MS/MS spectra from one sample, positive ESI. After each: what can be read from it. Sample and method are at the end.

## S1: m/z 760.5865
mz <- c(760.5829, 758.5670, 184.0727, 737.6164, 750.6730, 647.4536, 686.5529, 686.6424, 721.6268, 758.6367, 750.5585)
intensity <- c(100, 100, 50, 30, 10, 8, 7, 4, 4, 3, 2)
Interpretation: Lipid: PC 34:1 (C42H82NO8P, [M+H]+). Only the total of carbons and double bonds is known. Observed at 546 s.
Peaks:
- 184.0727 C5H15NO4P+
- 760.5829 C42H83NO8P+ precursor

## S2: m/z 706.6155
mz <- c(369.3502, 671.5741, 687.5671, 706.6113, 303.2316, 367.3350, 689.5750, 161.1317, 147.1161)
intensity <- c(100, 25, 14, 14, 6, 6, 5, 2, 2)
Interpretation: [M+NH4]+ of CE 20:4;O, C47H76O3. Confidence 0.98. Observed at 554 s.
Peaks:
- 303.2316 C20H31O2+
- 367.3350 C27H43+
- 369.3502 C27H45+
- 671.5741 C47H75O2+
- 706.6113 C47H80NO3+ precursor

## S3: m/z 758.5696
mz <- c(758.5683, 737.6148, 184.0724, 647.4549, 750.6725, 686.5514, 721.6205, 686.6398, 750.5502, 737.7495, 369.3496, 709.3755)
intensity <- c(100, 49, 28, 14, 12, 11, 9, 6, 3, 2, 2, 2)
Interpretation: PC 34:2, C42H80NO8P, [M+H]+; phosphatidylcholine by its class-specific fragments. Observed at 546 s.
Peaks:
- 184.0724 C5H15NO4P+
- 369.3496 C27H45+
- 758.5683 C42H81NO8P+ precursor

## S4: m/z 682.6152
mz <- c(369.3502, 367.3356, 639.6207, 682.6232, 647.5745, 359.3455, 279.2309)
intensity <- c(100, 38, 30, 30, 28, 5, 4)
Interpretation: [M+NH4]+ of CE 18:2;O, C45H76O3. Confidence 0.95. Observed at 556 s.
Peaks:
- 367.3356 C27H43+
- 369.3502 C27H45+
- 647.5745 C45H75O2+

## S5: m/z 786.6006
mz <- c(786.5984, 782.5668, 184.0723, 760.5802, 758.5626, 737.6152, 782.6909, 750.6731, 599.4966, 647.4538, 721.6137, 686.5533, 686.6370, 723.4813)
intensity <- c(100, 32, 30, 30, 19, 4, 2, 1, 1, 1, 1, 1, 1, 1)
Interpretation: PC 36:2, C44H84NO8P, [M+H]+; phosphatidylcholine by its class-specific fragments. Observed at 547 s.
Peaks:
- 184.0723 C5H15NO4P+
- 760.5802 C42H83NO8P+
- 786.5984 C44H85NO8P+ precursor

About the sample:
Run type: pooled QC
Project: Metabolomics Workbench ST000668 - GNPS - Diet manipulation on the lipidome
Tags: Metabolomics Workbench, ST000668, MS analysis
